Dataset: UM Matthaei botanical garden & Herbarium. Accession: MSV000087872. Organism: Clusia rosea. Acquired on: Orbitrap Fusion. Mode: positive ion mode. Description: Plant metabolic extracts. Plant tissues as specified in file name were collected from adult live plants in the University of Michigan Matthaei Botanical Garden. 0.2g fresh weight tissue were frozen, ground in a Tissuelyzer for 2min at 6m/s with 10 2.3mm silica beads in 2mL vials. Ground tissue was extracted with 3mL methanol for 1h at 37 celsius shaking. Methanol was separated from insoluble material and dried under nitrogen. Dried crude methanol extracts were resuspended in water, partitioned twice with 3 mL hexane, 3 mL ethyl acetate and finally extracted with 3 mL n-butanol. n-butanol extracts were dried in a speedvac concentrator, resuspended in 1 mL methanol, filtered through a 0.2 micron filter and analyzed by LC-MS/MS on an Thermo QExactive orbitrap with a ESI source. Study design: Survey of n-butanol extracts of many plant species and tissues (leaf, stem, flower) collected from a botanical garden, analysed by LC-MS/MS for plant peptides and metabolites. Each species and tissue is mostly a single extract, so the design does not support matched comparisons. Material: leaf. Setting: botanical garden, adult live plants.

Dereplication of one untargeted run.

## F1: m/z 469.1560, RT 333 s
85.0290|0.589[C4H5O2+] 97.0288|0.165[C5H5O2+] 99.0445|0.091[C5H7O2+] 103.0394|0.647[C4H7O3+] 109.0289|0.109[C6H5O2+] 127.0391|1.000 145.0495|0.941[C6H9O4+] 163.0601|0.462[C6H11O5+] 187.0607|0.092[C8H11O5+] 271.0811|0.090[C12H15O7+]
What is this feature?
Ion formula C18H29O14+; adduct and structure open. (p = 0.98)

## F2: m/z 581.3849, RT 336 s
95.0861|0.237[C7H11+] 109.1015|0.144[C8H13+] 119.0858|0.158[C9H11+] 149.1325|0.134[C11H17+] 161.1325|0.181[C12H17+] 173.1334|0.164[C13H17+] 187.1482|0.320[C14H19+] 189.1641|0.234[C14H21+] 419.3307|0.281[C30H43O+] 581.3848|1.000[C36H53O6+ (precursor)]
Which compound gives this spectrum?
Tentative composition C36H53O6+. (p = 0.88)

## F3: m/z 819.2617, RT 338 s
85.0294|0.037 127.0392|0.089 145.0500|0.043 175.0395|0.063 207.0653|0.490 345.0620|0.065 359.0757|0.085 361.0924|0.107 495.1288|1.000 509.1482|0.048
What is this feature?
Not annotated.

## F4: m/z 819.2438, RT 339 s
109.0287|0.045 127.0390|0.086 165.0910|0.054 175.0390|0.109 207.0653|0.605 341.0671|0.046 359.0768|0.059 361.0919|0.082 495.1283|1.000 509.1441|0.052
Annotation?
Not annotated.

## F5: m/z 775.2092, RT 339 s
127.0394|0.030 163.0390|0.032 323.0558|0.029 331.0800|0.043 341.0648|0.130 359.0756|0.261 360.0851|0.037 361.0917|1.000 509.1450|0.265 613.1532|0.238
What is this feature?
Unassigned.

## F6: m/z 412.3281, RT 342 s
57.0343|0.083[C3H5O+] 59.0499|1.000[C3H7O+] 99.0806|0.050[C6H11O+] 115.0759|0.058[C6H11O2+] 117.0913|0.867[C6H13O2+] 175.1330|0.352[C9H19O3+] 233.1747|0.102 336.6667|0.065 336.7037|0.090 367.2665|0.255
Which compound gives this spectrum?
Likely formula C20H42O7 ([M+NH4]+, ion C20H46NO7+). Likely class: Organooxygen compounds. (p = 0.96).
Structure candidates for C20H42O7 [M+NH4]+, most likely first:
CCOC(C)COC(C)COC(C)COC(C)COC(C)COC(C)CO 24%
CCOCC(C)OCC(C)OCC(C)OCC(C)OCC(C)OCC(C)O 20%
something else 56%

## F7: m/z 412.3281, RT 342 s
57.0344|0.097[C3H5O+] 59.0499|1.000[C3H7O+] 78.0017|0.033 86.0911|0.033 117.0913|0.734[C6H13O2+] 165.9725|0.034 175.1328|0.327[C9H19O3+] 230.0654|0.041 233.1750|0.110 367.2689|0.154[C18H39O7+ loss of C2H7N]
What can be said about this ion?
Likely formula C20H42O7 ([M+NH4]+, ion C20H46NO7+). Likely class: Organooxygen compounds. (p = 0.97).
Structure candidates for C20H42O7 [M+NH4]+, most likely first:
CCOC(C)COC(C)COC(C)COC(C)COC(C)COC(C)CO 24%
CCOCC(C)OCC(C)OCC(C)OCC(C)OCC(C)OCC(C)O 20%
something else 56%

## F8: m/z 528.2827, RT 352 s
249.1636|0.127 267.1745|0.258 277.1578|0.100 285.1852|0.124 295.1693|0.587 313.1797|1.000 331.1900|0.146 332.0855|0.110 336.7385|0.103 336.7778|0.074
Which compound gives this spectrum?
Unassigned.

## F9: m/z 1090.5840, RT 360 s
85.0289|0.413[C4H5O2+] 97.0288|0.185[C5H5O2+] 103.0394|0.454[C4H7O3+] 127.0391|0.905 145.0495|1.000[C6H9O4+] 163.0600|0.859[C6H11O5+] 271.0808|0.381[C12H15O7+] 289.0923|0.227[C12H17O8+] 307.1021|0.535[C12H19O9+] 437.3411|0.791[C30H45O2+]
What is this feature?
Likely formula C53H84O22 ([M+NH4]+, ion C53H88NO22+). Likely class: Prenol lipids. (p = 0.93)

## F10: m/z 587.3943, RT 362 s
73.0291|0.186[C3H5O2+] 95.0859|0.137[C7H11+] 109.1017|0.114[C8H13+] 123.1168|0.100[C9H15+] 161.1322|0.090[C12H17+] 187.1483|0.223[C14H19+] 189.1630|0.167[C14H21+] 241.1960|0.085[C18H25+] 361.0911|0.210 437.3409|1.000[C30H45O2+]
What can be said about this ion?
Ion formula C35H55O7+; adduct and structure open. (p = 0.99)

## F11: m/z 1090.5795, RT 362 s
85.0289|0.433[C4H5O2+] 97.0289|0.152[C5H5O2+] 103.0393|0.415[C4H7O3+] 127.0391|1.000 145.0495|0.991[C6H9O4+] 163.0600|0.926[C6H11O5+] 271.0811|0.375[C12H15O7+] 289.0914|0.349[C12H17O8+] 307.1021|0.628[C12H19O9+] 437.3414|0.932[C30H45O2+]
Annotation?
Likely formula C53H84O22 ([M+NH4]+, ion C53H88NO22+). (p = 0.93)

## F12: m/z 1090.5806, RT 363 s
85.0290|0.371[C4H5O2+] 97.0290|0.115[C5H5O2+] 103.0394|0.445[C4H7O3+] 127.0391|0.992 145.0495|1.000[C6H9O4+] 163.0600|0.944[C6H11O5+] 271.0809|0.339[C12H15O7+] 289.0920|0.352[C12H17O8+] 307.1020|0.685[C12H19O9+] 437.3415|0.811[C30H45O2+]
Best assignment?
Likely formula C53H84O22 ([M+NH4]+, ion C53H88NO22+). Likely class: Prenol lipids. (p = 0.93)

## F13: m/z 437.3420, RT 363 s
95.0859|0.153[C7H11+] 109.1015|0.133[C8H13+] 121.1015|0.116[C9H13+] 161.1324|0.119[C12H17+] 173.1323|0.145[C13H17+] 175.1480|0.140[C13H19+] 187.1481|0.246[C14H19+] 189.1639|0.207[C14H21+] 336.7463|0.124 437.3416|1.000[C30H45O2+ (precursor)]
Annotation?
Ion formula C30H45O2+; adduct and structure open. (p = 0.99)

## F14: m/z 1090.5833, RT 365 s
85.0290|0.277[C4H5O2+] 103.0396|0.207[C4H7O3+] 127.0391|0.500 145.0495|0.511[C6H9O4+] 163.0601|0.458[C6H11O5+] 271.0818|0.139[C12H15O7+] 289.0913|0.328[C12H17O8+] 307.1023|0.886[C12H19O9+] 437.3414|1.000[C30H45O2+] 455.3521|0.173[C30H47O3+]
Which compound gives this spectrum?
Likely formula C53H84O22 ([M+NH4]+, ion C53H88NO22+). (p = 0.92)

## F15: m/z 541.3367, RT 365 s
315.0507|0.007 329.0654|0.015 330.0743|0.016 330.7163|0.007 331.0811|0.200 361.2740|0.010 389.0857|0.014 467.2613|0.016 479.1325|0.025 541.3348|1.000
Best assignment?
Unknown.

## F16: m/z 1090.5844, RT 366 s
85.0290|0.267[C4H5O2+] 103.0393|0.269[C4H7O3+] 127.0391|0.538 145.0495|0.600[C6H9O4+] 163.0600|0.561[C6H11O5+] 271.0815|0.147[C12H15O7+] 289.0924|0.248[C12H17O8+] 307.1025|0.669[C12H19O9+] 437.3413|1.000[C30H45O2+] 455.3521|0.157[C30H47O3+]
Annotation?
Likely formula C53H84O22 ([M+NH4]+, ion C53H88NO22+). Likely class: Prenol lipids. (p = 0.93)

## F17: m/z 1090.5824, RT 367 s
85.0289|0.263[C4H5O2+] 103.0395|0.360[C4H7O3+] 127.0393|0.717 145.0494|0.653[C6H9O4+] 163.0601|0.966[C6H11O5+] 271.0811|0.168[C12H15O7+] 289.0919|0.184[C12H17O8+] 307.1018|0.528[C12H19O9+] 437.3410|1.000[C30H45O2+] 455.3510|0.188[C30H47O3+]
What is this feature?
Likely formula C53H84O22 ([M+NH4]+, ion C53H88NO22+). (p = 0.91)

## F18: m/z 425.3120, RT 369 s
57.0342|0.073[C3H5O+] 59.0499|1.000[C3H7O+] 115.0756|0.029[C6H11O2+] 117.0912|0.405[C6H13O2+] 159.1681|0.023 175.1327|0.123[C9H19O3+] 233.1732|0.023 238.2811|0.022 336.7260|0.039 336.7650|0.053
Identity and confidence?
Putatively PPG (7) (C21H44O8, [M+H]+): CC(O)COC(C)COC(C)COC(C)COC(C)COC(C)COC(C)CO

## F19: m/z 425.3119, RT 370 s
57.0343|0.077[C3H5O+] 59.0499|1.000[C3H7O+] 99.0807|0.023[C6H11O+] 115.0755|0.027[C6H11O2+] 117.0913|0.425[C6H13O2+] 175.1328|0.115[C9H19O3+] 233.1754|0.023[C12H25O4+]
Identity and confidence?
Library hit: PPG (7); C21H44O8; [M+H]+; CC(O)COC(C)COC(C)COC(C)COC(C)COC(C)COC(C)CO.

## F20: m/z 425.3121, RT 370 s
57.0343|0.070[C3H5O+] 59.0499|1.000[C3H7O+] 99.0808|0.025[C6H11O+] 101.0966|0.021 115.0755|0.032[C6H11O2+] 117.0912|0.422[C6H13O2+] 175.1330|0.123[C9H19O3+]
Annotation?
Level 2: PPG (7) | C21H44O8 | [M+H]+ | CC(O)COC(C)COC(C)COC(C)COC(C)COC(C)COC(C)CO. Compound class: Organooxygen compounds.

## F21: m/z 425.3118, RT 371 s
57.0342|0.073[C3H5O+] 59.0499|1.000[C3H7O+] 101.0966|0.031 115.0755|0.033[C6H11O2+] 117.0912|0.450[C6H13O2+] 175.1328|0.121[C9H19O3+] 233.1748|0.027[C12H25O4+]
Which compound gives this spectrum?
[M+H]+ of PPG (7) (C21H44O8); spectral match. CC(O)COC(C)COC(C)COC(C)COC(C)COC(C)COC(C)CO. Compound class: Organooxygen compounds.

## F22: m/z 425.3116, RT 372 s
57.0343|0.072[C3H5O+] 59.0499|1.000[C3H7O+] 99.0808|0.029[C6H11O+] 115.0756|0.041[C6H11O2+] 117.0912|0.439[C6H13O2+] 175.1330|0.114[C9H19O3+]
Identity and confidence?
Level 2: PPG (7) | C21H44O8 | [M+H]+ | C(C)(COC(C)COC(C)COC(C)COC(C)CO)OCC(C)OCC(C)O

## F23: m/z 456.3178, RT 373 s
59.0499|0.423[C3H7O+] 103.0759|0.085[C5H11O2+] 115.0754|0.041[C6H11O2+] 117.0912|0.123[C6H13O2+] 131.0703|1.000[C6H11O3+] 175.1327|0.063[C9H19O3+] 189.1120|0.062[C9H17O4+] 336.7038|0.041 336.7403|0.057 439.2888|0.034
Identity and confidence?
Likely formula C21H42O9 ([M+NH4]+, ion C21H46NO9+). Likely class: Organooxygen compounds. (p = 0.99).
Structure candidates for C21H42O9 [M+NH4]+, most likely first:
CC(O)COC(C)COC(C)COC(C)COC(C)COC(C)COC(C)C(=O)O (in silico) 15%
CC(O)COC(C)COC(C)COC(C)COC(C)COC(C)COCCC(=O)O 5%
something else 80%

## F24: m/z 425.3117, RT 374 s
57.0342|0.083[C3H5O+] 59.0499|1.000[C3H7O+] 99.0807|0.026[C6H11O+] 101.0968|0.032 115.0756|0.042[C6H11O2+] 117.0913|0.428[C6H13O2+] 175.1330|0.119[C9H19O3+]
Annotation?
[M+H]+ of PPG (7) (C21H44O8); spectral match. C(C)(COC(C)CO)OCC(C)OCC(C)OCC(C)OCC(C)OCC(C)O

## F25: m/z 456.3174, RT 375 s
59.0499|0.362[C3H7O+] 103.0756|0.101[C5H11O2+] 117.0910|0.099[C6H13O2+] 131.0703|1.000[C6H11O3+] 175.1332|0.037 189.1119|0.053[C9H17O4+] 439.2928|0.032
What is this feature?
Likely formula C21H42O9 ([M+NH4]+, ion C21H46NO9+). Likely class: Organooxygen compounds. (p = 0.99).
Structure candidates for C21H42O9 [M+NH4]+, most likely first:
CC(O)COC(C)COC(C)COC(C)COC(C)COC(C)COC(C)C(=O)O (in silico) 15%
CC(O)COC(C)COC(C)COC(C)COC(C)COC(C)COCCC(=O)O 5%
something else 80%

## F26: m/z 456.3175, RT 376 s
57.0342|0.020 59.0499|0.399[C3H7O+] 103.0757|0.115[C5H11O2+] 115.0755|0.020 117.0912|0.085[C6H13O2+] 131.0703|1.000[C6H11O3+] 175.1329|0.034 189.1118|0.047[C9H17O4+] 438.3430|0.021
What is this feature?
Likely formula C21H42O9 ([M+NH4]+, ion C21H46NO9+). (p = 0.99).
Structure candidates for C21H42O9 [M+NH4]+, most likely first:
CC(O)COC(C)COC(C)COC(C)COC(C)COC(C)COC(C)C(=O)O (in silico) 15%
CC(O)COC(C)COC(C)COC(C)COC(C)COC(C)COCCC(=O)O 5%
something else 80%

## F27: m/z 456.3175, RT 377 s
59.0499|0.417[C3H7O+] 103.0757|0.122[C5H11O2+] 115.0760|0.027 117.0912|0.078[C6H13O2+] 131.0703|1.000[C6H11O3+] 175.1332|0.041[C9H19O3+] 189.1123|0.051[C9H17O4+] 439.2881|0.021
Annotation?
Likely formula C21H42O9 ([M+NH4]+, ion C21H46NO9+). (p = 0.99).
Structure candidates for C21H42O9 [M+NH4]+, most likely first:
CC(O)COC(C)COC(C)COC(C)COC(C)COC(C)COC(C)C(=O)O (in silico) 15%
CC(O)COC(C)COC(C)COC(C)COC(C)COC(C)COCCC(=O)O 5%
something else 80%

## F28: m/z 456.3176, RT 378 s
59.0499|0.395[C3H7O+] 103.0757|0.112[C5H11O2+] 115.0756|0.025 117.0913|0.069[C6H13O2+] 131.0703|1.000[C6H11O3+] 175.1330|0.034 189.1121|0.052[C9H17O4+] 439.2902|0.021
What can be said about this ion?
Likely formula C21H42O9 ([M+NH4]+, ion C21H46NO9+). Likely class: Organooxygen compounds. (p = 0.99).
Structure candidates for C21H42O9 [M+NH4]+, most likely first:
CC(O)COC(C)COC(C)COC(C)COC(C)COC(C)COC(C)C(=O)O (in silico) 15%
CC(O)COC(C)COC(C)COC(C)COC(C)COC(C)COCCC(=O)O 5%
something else 80%

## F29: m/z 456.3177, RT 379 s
59.0499|0.422[C3H7O+] 103.0757|0.120[C5H11O2+] 115.0758|0.030 117.0912|0.081[C6H13O2+] 131.0704|1.000[C6H11O3+] 175.1332|0.030 189.1123|0.047[C9H17O4+] 439.2905|0.024
Which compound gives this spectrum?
Likely formula C21H42O9 ([M+NH4]+, ion C21H46NO9+). Likely class: Organooxygen compounds. (p = 0.99).
Structure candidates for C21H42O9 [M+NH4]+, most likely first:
CC(O)COC(C)COC(C)COC(C)COC(C)COC(C)COC(C)C(=O)O (in silico) 15%
CC(O)COC(C)COC(C)COC(C)COC(C)COC(C)COCCC(=O)O 5%
something else 80%

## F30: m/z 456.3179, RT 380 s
59.0499|0.407[C3H7O+] 103.0757|0.122[C5H11O2+] 115.0756|0.040 117.0912|0.078[C6H13O2+] 131.0704|1.000[C6H11O3+] 175.1332|0.031 189.1119|0.051[C9H17O4+] 439.2888|0.023
Identity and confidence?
Likely formula C21H42O9 ([M+NH4]+, ion C21H46NO9+). Likely class: Organooxygen compounds. (p = 0.99).
Structure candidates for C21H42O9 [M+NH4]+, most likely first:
CC(O)COC(C)COC(C)COC(C)COC(C)COC(C)COC(C)C(=O)O (in silico) 15%
CC(O)COC(C)COC(C)COC(C)COC(C)COC(C)COCCC(=O)O 5%
something else 80%

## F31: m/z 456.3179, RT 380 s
59.0499|0.428[C3H7O+] 103.0757|0.146[C5H11O2+] 115.0757|0.039 117.0915|0.085[C6H13O2+] 131.0704|1.000[C6H11O3+] 175.1326|0.023 189.1120|0.064[C9H17O4+]
Which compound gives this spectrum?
Likely formula C21H42O9 ([M+NH4]+, ion C21H46NO9+). Likely class: Organooxygen compounds. (p = 0.99).
Structure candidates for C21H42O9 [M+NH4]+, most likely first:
CC(O)COC(C)COC(C)COC(C)COC(C)COC(C)COC(C)C(=O)O (in silico) 15%
CC(O)COC(C)COC(C)COC(C)COC(C)COC(C)COCCC(=O)O 5%
something else 80%

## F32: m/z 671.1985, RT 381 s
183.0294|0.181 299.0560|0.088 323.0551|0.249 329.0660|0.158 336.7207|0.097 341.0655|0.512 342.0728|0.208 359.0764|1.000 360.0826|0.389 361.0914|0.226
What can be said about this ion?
Unknown.

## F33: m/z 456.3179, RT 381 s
59.0499|0.398[C3H7O+] 103.0758|0.144[C5H11O2+] 115.0758|0.053[C6H11O2+] 117.0911|0.090[C6H13O2+] 131.0704|1.000[C6H11O3+] 175.1331|0.027 189.1121|0.059[C9H17O4+] 438.3452|0.021
What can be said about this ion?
Likely formula C21H42O9 ([M+NH4]+, ion C21H46NO9+). (p = 0.99).
Structure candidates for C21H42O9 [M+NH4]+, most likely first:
CC(O)COC(C)COC(C)COC(C)COC(C)COC(C)COC(C)C(=O)O (in silico) 15%
CC(O)COC(C)COC(C)COC(C)COC(C)COC(C)COCCC(=O)O 5%
something else 80%

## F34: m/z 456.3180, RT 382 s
57.0342|0.021 59.0499|0.398[C3H7O+] 103.0757|0.137[C5H11O2+] 115.0757|0.064[C6H11O2+] 117.0913|0.111[C6H13O2+] 131.0704|1.000[C6H11O3+] 175.1329|0.026 188.1527|0.026 189.1119|0.060[C9H17O4+] 438.3446|0.114
What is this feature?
Likely formula C21H42O9 ([M+NH4]+, ion C21H46NO9+). Likely class: Organooxygen compounds. (p = 0.98).
Structure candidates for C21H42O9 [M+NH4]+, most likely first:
CC(O)COC(C)COC(C)COC(C)COC(C)COC(C)COC(C)C(=O)O (in silico) 15%
CC(O)COC(C)COC(C)COC(C)COC(C)COC(C)COCCC(=O)O 5%
something else 80%

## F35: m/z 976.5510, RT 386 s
85.0290|0.472[C4H5O2+] 127.0392|0.244 145.0495|0.779[C6H9O4+] 163.0599|0.302[C6H11O5+] 187.1480|0.095[C14H19+] 201.1638|0.120[C15H21+] 203.1798|0.125[C15H23+] 325.1129|0.182[C12H21O10+] 437.3414|1.000[C30H45O2+] 455.3507|0.115[C30H47O3+]
What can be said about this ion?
Likely formula C48H78O19 ([M+NH4]+, ion C48H82NO19+). Likely class: Prenol lipids. (p = 0.96)

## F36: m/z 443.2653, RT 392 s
85.0289|0.172[C4H5O2+] 123.1169|0.117[C9H15+] 141.0909|0.157[C8H13O2+] 165.0905|0.025 189.1273|0.042[C13H17O+] 191.1425|0.034 207.1380|0.122[C13H19O2+] 263.2002|0.022 281.2111|1.000[C17H29O3+] 336.7829|0.039
Identity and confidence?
Likely formula C23H38O8 ([M+H]+, ion C23H39O8+). (p = 0.88)

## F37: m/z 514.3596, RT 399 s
59.0499|0.452[C3H7O+] 103.0756|0.104[C5H11O2+] 117.0913|0.141[C6H13O2+] 131.0704|1.000[C6H11O3+] 175.1332|0.039 189.1130|0.055[C9H17O4+] 247.1552|0.025 336.7400|0.027 336.7760|0.035 497.3368|0.026
What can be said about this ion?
Likely formula C24H48O10 ([M+NH4]+, ion C24H52NO10+). (p = 0.98).
Structure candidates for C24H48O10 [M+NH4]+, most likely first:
CC(O)COC(C)COC(C)COC(C)COC(C)COC(C)COC(C)COC(C)C(=O)O (in silico) 16%
CC(O)COC(C)COC(C)COC(C)C(=O)OC(C)COC(C)COC(C)COC(C)CO 8%
CC(O)COC(C)COC(C)COC(C)COC(C)COC(C)COC(C)COCCC(=O)O 4%
something else 72%

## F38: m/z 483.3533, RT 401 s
57.0343|0.105[C3H5O+] 59.0499|1.000[C3H7O+] 99.0811|0.061[C6H11O+] 117.0912|0.468[C6H13O2+] 175.1326|0.114[C9H19O3+] 233.1738|0.030 336.6649|0.049 336.7036|0.074
Annotation?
PPG (8), C24H50O9, [M+H]+, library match (level 2). SMILES CC(O)COC(C)COC(C)COC(C)COC(C)COC(C)COC(C)COC(C)CO
